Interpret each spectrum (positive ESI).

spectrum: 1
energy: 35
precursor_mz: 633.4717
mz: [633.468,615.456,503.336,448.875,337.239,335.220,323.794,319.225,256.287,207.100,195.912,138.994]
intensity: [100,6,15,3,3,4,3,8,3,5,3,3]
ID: Unknown. Observed at 3.1 min.

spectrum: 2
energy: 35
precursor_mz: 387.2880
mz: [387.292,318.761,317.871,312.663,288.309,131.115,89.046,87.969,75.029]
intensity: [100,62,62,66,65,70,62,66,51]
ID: No confident match or formula. Observed at 3.1 min.

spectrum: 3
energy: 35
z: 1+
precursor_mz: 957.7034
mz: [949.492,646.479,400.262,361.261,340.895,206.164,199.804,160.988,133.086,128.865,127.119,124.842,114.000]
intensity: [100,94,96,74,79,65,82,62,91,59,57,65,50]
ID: Unassigned. Observed at 4.2 min.

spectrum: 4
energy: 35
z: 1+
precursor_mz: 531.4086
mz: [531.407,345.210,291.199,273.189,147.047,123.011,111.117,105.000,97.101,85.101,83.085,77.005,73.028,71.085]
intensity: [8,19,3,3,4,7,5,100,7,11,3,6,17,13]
annotation: ["C30H59O5S+ (precursor)","C18H33O4S+","C15H31O3S+","C15H29O2S+",null,"C3H7O3S+","C8H15+","C3H5O2S+","C7H13+","C6H13+","C6H11+","C2H5OS+","C3H5O2+","C5H11+"]
ID: Level 3: C30H58O5S | [M+H]+ | CCCCCCCCCCCCOC(=O)CCSCCC(=O)OCCCCCCC(O)CCCCC or isomer Chain, branch and double-bond positions are not determined. Observed at 5.7 min.

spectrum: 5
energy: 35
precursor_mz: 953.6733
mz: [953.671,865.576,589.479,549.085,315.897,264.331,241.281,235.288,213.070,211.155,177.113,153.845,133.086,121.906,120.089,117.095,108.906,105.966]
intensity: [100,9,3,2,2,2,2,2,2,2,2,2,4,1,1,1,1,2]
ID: Not annotated. Observed at 6.0 min.

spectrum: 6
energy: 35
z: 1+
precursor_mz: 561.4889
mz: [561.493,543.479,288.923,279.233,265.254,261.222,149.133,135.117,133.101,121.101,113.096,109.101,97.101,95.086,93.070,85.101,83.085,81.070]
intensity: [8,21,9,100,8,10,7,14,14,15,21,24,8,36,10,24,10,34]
annotation: ["C36H65O4+ (precursor)","C36H63O3+ (H2O lost)",null,"C18H31O2+","C18H33O+","C18H29O+","C11H17+","C10H15+",null,"C9H13+","C7H13O+","C8H13+","C7H13+","C7H11+","C7H9+","C6H13+","C6H11+","C6H9+"]
ID: The ion is C36H65O4+. Observed at 6.1 min.

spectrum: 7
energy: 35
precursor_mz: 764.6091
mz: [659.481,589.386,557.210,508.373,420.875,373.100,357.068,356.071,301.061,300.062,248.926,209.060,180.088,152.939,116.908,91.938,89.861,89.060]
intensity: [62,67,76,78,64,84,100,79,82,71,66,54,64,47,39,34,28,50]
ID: Unassigned. Observed at 6.6 min.

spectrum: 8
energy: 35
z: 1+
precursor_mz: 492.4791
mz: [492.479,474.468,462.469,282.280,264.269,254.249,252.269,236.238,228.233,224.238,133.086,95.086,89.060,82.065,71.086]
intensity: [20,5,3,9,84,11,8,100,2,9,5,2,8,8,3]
annotation: ["C32H62NO2+ (precursor)","C32H60NO+ (H2O lost)",null,"C18H36NO+","C18H34N+","C16H32NO+","C17H34N+","C16H30N+",null,"C15H30N+",null,null,null,"C5H8N+",null]
ID: The ion is C32H62NO2+. Likely class: Sphingolipids. Observed at 6.8 min.

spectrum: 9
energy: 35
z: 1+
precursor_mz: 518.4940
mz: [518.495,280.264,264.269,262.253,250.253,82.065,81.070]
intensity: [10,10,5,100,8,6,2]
annotation: ["C34H64NO2+ (precursor)","C18H34NO+","C18H34N+","C18H32N+","C17H32N+","C5H8N+",null]
ID: The ion is C34H64NO2+. Observed at 6.9 min.

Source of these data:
MS platform: Obitrap ID-X Tribrid
Study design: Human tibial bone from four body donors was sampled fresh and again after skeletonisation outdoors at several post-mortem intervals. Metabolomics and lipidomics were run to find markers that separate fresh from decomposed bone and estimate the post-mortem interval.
Run type: pooled QC
Method: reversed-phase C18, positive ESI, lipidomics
Sample metadata: material: Bone
Dataset: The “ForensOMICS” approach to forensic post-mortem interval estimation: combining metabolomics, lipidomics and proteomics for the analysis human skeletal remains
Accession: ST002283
